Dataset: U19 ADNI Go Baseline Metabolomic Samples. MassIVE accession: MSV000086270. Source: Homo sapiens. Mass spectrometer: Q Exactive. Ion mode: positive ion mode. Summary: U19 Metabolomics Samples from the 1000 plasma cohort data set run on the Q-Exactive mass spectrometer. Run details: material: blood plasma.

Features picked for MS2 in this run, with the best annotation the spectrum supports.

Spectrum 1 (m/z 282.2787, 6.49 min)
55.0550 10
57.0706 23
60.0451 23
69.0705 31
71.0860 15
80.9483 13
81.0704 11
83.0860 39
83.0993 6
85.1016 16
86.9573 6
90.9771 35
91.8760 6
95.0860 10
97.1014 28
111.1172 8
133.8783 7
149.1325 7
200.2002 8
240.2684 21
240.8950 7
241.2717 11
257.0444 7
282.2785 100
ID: The ion is C18H36NO+.
Peak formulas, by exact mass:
- m/z 282.2785 C18H36NO+ precursor
- m/z 240.2684 C16H34N+ (loss of C2H2O)
- m/z 200.2002 C12H26NO+ (loss of C6H10)
- m/z 149.1325 C11H17+ (loss of C7H19NO)
- m/z 111.1172 C8H15+ (loss of C10H21NO)
- m/z 97.1014 C7H13+ (loss of C11H23NO)
- m/z 95.0860 C7H11+ (loss of C11H25NO)
- m/z 85.1016 C6H13+ (loss of C12H23NO)
- m/z 83.0860 C6H11+ (loss of C12H25NO)
- m/z 81.0704 C6H9+
- m/z 71.0860 C5H11+
- m/z 69.0705 C5H9+
- m/z 60.0451 C2H6NO+
- m/z 57.0706 C4H9+
- m/z 55.0550 C4H7+

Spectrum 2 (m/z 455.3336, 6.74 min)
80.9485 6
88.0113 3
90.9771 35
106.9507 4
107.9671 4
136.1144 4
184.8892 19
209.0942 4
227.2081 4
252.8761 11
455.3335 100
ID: Unknown.

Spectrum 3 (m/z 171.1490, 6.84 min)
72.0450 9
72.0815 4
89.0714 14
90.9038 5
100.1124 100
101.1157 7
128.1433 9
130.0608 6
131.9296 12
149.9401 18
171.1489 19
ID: C9H19N2O+; most likely C9H18N2O as [M+H]+. No structure assigned.
Chance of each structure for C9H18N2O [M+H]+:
- 2-amino-N-cyclohexylpropanamide, CC(N)C(=O)NC1CCCCC1: 0.21
- none of these: 0.79
Peak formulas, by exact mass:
- m/z 171.1489 C9H19N2O+ precursor
- m/z 128.1433 C8H18N+ (loss of HNCO)
- m/z 100.1124 C6H14N+ (loss of C3H5NO)
- m/z 89.0714 C3H9N2O+ (loss of C6H10)
- m/z 72.0815 C4H10N+ (loss of C5H9NO)
- m/z 72.0450 C3H6NO+ (loss of C6H13N)

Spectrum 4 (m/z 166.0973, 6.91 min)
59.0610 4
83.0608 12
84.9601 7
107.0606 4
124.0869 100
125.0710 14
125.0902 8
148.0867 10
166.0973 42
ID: C8H12N3O+; most likely C8H11N3O as [M+H]+. No structure assigned.
Chance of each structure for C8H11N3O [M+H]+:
- N-(2,5-dimethylpyrimidin-4-yl)acetamide, CC(=O)Nc1nc(C)ncc1C (in silico): 0.09
- CC(=O)Nc1cnc(C)nc1C (in silico): 0.04
- CC(=O)Nc1nc(C)cnc1C (in silico): 0.04
- none of these: 0.83
Peak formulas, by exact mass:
- m/z 166.0973 C8H12N3O+ precursor
- m/z 148.0867 C8H10N3+ (loss of H2O)
- m/z 125.0710 C6H9N2O+ (loss of C2H3N)
- m/z 124.0869 C6H10N3+ (loss of C2H2O)
- m/z 107.0606 C6H7N2+ (loss of C2H5NO)
- m/z 83.0608 C4H7N2+ (loss of C4H5NO)
- m/z 59.0610 C2H7N2+ (loss of C6H5NO)

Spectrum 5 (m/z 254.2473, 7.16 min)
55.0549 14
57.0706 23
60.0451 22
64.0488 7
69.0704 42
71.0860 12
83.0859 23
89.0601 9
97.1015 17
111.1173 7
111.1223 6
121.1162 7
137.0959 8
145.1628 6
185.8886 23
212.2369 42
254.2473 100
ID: The ion is C16H32NO+.
Chance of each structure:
- N-[(Z)-tetradec-9-enyl]acetamide, CCCCC=CCCCCCCCCNC(C)=O as [M+H]+: 0.18
- N-(3-hydroxytetradecan-2-yl)acetamide, CCCCCCCCCCCC(O)C(C)NC(C)=O as [M+H-H2O]+: 0.11
- none of these: 0.71
Peak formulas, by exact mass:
- m/z 254.2473 C16H32NO+ precursor
- m/z 212.2369 C14H30N+ (loss of C2H2O)
- m/z 137.0959 C9H13O+ (loss of C7H19N)
- m/z 111.1173 C8H15+ (loss of C8H17NO)
- m/z 97.1015 C7H13+ (loss of C9H19NO)
- m/z 83.0859 C6H11+ (loss of C10H21NO)
- m/z 71.0860 C5H11+ (loss of C11H21NO)
- m/z 69.0704 C5H9+ (loss of C11H23NO)
- m/z 60.0451 C2H6NO+ (loss of C14H26)
- m/z 57.0706 C4H9+ (loss of C12H23NO)
- m/z 55.0549 C4H7+ (loss of C12H25NO)

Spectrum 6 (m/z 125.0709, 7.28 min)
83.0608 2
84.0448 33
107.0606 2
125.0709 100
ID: The ion is C6H9N2O+.
Peak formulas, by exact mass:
- m/z 125.0709 C6H9N2O+ precursor
- m/z 107.0606 C6H7N2+ (loss of H2O)
- m/z 84.0448 C4H6NO+ (loss of C2H3N)
- m/z 83.0608 C4H7N2+ (loss of C2H2O)

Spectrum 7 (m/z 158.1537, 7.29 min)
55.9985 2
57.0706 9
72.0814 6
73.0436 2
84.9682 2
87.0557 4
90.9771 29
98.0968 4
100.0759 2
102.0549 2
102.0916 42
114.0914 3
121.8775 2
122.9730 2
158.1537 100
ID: C9H20NO+; most likely C9H19NO as [M+H]+. No structure assigned.
Chance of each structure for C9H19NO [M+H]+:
- 3-methyl-N-(2-methylpropyl)butanamide, CC(C)CNC(=O)CC(C)C: 0.04
- N,N-dibutylformamide, CCCCN(C=O)CCCC: 0.04
- N-(2-methylpropyl)pentanamide, CCCCC(=O)NCC(C)C: 0.04
- none of these: 0.88
Peak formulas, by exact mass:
- m/z 158.1537 C9H20NO+ precursor
- m/z 114.0914 C6H12NO+ (loss of C3H8)
- m/z 102.0916 C5H12NO+ (loss of C4H8)
- m/z 100.0759 C5H10NO+ (loss of C4H10)
- m/z 98.0968 C6H12N+ (loss of C3H8O)
- m/z 72.0814 C4H10N+ (loss of C5H10O)
- m/z 57.0706 C4H9+ (loss of C5H11NO)

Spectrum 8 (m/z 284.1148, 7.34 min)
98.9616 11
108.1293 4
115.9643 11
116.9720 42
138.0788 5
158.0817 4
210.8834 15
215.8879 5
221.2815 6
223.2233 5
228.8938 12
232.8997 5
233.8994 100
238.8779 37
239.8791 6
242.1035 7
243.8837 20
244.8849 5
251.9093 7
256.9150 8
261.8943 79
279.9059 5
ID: Not annotated.

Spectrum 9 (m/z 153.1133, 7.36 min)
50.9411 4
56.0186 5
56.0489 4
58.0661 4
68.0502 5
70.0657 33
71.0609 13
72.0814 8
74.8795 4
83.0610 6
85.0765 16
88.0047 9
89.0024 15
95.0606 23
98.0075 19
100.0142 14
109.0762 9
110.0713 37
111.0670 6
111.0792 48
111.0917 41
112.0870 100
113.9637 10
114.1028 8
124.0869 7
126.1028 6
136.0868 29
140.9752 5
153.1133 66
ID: The ion is C7H13N4+.
Peak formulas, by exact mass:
- m/z 153.1133 C7H13N4+ precursor
- m/z 136.0868 C7H10N3+ (loss of NH3)
- m/z 126.1028 C6H12N3+ (loss of HCN)
- m/z 124.0869 C6H10N3+ (loss of CH3N)
- m/z 114.1028 C5H12N3+ (loss of C2HN)
- m/z 112.0870 C5H10N3+ (loss of C2H3N)
- m/z 111.0917 C6H11N2+ (loss of CH2N2)
- m/z 111.0670 C4H7N4+ (loss of C3H6)
- m/z 110.0713 C5H8N3+ (loss of C2H5N)
- m/z 109.0762 C6H9N2+ (loss of CH4N2)
- m/z 95.0606 C5H7N2+ (loss of C2H6N2)
- m/z 85.0765 C4H9N2+ (loss of C3H4N2)
- m/z 83.0610 C4H7N2+ (loss of C3H6N2)
- m/z 72.0814 C4H10N+ (loss of C3H3N3)
- m/z 71.0609 C3H7N2+ (loss of C4H6N2)
- m/z 70.0657 C4H8N+ (loss of C3H5N3)
- m/z 68.0502 C4H6N+ (loss of C3H7N3)
- m/z 58.0661 C3H8N+ (loss of C4H5N3)
- m/z 56.0489 C3H6N+ (loss of C4H7N3)

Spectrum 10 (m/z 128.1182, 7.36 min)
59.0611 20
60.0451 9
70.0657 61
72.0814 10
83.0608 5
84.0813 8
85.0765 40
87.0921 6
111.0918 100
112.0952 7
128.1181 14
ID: The ion is C6H14N3+.
Chance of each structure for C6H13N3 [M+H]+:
- 2-(2-methyl-4,5-dihydroimidazol-1-yl)ethanamine, CC1=NCCN1CCN: 0.10
- none of these: 0.90
Peak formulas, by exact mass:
- m/z 128.1181 C6H14N3+ precursor
- m/z 111.0918 C6H11N2+ (loss of NH3)
- m/z 87.0921 C4H11N2+ (loss of C2H3N)
- m/z 85.0765 C4H9N2+ (loss of C2H5N)
- m/z 84.0813 C5H10N+ (loss of CH4N2)
- m/z 83.0608 C4H7N2+ (loss of C2H7N)
- m/z 72.0814 C4H10N+ (loss of C2H4N2)
- m/z 70.0657 C4H8N+ (loss of C2H6N2)
- m/z 59.0611 C2H7N2+ (loss of C4H7N)

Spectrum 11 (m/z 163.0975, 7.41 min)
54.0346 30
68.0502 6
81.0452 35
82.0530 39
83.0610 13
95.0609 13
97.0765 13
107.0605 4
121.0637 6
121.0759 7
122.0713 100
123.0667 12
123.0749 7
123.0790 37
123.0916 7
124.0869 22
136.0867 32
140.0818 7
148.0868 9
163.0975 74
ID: The ion is C8H11N4+.
Peak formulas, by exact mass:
- m/z 163.0975 C8H11N4+ precursor
- m/z 136.0867 C7H10N3+ (loss of HCN)
- m/z 124.0869 C6H10N3+ (loss of C2HN)
- m/z 123.0916 C7H11N2+ (loss of CN2)
- m/z 123.0790 C6H9N3+•
- m/z 123.0667 C5H7N4+ (loss of C3H4)
- m/z 122.0713 C6H8N3+ (loss of C2H3N)
- m/z 121.0759 C7H9N2+ (loss of CH2N2)
- m/z 107.0605 C6H7N2+ (loss of C2H4N2)
- m/z 97.0765 C5H9N2+ (loss of C3H2N2)
- m/z 95.0609 C5H7N2+ (loss of C3H4N2)
- m/z 83.0610 C4H7N2+ (loss of C4H4N2)
- m/z 81.0452 C4H5N2+ (loss of C4H6N2)
- m/z 68.0502 C4H6N+ (loss of C4H5N3)
- m/z 54.0346 C3H4N+ (loss of C5H7N3)

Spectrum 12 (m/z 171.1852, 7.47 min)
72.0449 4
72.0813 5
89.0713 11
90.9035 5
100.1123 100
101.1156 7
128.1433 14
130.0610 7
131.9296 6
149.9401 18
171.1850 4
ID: C10H23N2+; most likely C10H22N2 as [M+H]+. No structure assigned.
Peak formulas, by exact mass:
- m/z 171.1850 C10H23N2+ precursor
- m/z 128.1433 C8H18N+ (loss of C2H5N)
- m/z 100.1123 C6H14N+ (loss of C4H9N)
- m/z 72.0813 C4H10N+ (loss of C6H13N)
